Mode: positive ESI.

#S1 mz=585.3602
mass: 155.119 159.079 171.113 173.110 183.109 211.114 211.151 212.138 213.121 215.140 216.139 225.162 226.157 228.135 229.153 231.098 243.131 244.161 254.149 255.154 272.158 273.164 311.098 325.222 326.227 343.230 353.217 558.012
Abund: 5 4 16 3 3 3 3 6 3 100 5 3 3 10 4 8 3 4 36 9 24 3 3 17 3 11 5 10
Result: Ion C27H49N6O8+, likely [M+H]+ of C27H48N6O8; structure open. Class: Polypeptides. Confidence 0.95. Retention time: 3.0 min.
Peak assignments: m/z 272.158 C7H22N5O6+; m/z 228.135 C10H18N3O3+; m/z 216.139 C14H18NO+; m/z 215.140 C10H19N2O3+; m/z 171.113 C8H15N2O2+; m/z 155.119 C8H15N2O+

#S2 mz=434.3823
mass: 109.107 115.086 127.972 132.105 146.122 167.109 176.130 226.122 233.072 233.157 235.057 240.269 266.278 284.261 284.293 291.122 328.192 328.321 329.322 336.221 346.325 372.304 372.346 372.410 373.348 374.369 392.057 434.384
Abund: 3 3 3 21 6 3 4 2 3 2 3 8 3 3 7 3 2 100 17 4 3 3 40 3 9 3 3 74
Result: Ion C24H52NO5+, likely [M+H]+ of C24H51NO5; structure open. Confidence 0.93. Retention time: 5.6 min.
Possible structures for C24H51NO5 [M+H]+ (probability): CCCCCCCCCCCCCCN(CCOCCO)CCOCCOCCO (in silico): 0.21; something else: 0.79
Peak assignments: m/z 434.384 C24H52NO5+ (precursor); m/z 372.346 C22H46NO3+ (loss of C2H6O2); m/z 328.321 C20H42NO2+; m/z 284.293 C18H38NO+; m/z 240.269 C16H34N+

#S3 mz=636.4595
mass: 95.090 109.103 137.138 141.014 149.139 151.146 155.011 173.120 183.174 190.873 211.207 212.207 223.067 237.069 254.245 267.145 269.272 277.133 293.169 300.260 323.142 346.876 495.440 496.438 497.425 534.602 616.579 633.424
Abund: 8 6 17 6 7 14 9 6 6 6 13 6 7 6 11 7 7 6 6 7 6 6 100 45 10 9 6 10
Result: phosphatidylethanolamine; PE 28:0; C33H66NO8P; [M+H]+. Retention time: 8.8 min.
Peak assignments: m/z 497.425 C30H57O5+; m/z 496.438 C30H58NO4+; m/z 495.440 C31H59O4+; m/z 211.207 C14H27O+; m/z 183.174 C12H23O+; m/z 155.011 C3H8O5P+

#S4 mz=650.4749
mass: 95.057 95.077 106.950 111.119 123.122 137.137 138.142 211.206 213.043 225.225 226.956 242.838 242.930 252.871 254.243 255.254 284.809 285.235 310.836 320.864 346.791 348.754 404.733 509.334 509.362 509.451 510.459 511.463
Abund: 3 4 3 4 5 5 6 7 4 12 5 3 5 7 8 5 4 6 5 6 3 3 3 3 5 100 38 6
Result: Ion formula C34H69NO8P+; adduct and structure open. Confidence 0.98. Retention time: 12.2 min.
Peak assignments: m/z 509.362 C26H54O7P+; m/z 211.206 C14H27O+

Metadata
Organism or sample type: Bacillus subtilis
Acquired on: maXis
Study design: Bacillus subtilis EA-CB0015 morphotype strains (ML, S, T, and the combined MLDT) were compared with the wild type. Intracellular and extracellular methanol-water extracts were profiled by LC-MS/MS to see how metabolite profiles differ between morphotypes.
Strain: EA-CB0015
Genotype: morphotype T
Project: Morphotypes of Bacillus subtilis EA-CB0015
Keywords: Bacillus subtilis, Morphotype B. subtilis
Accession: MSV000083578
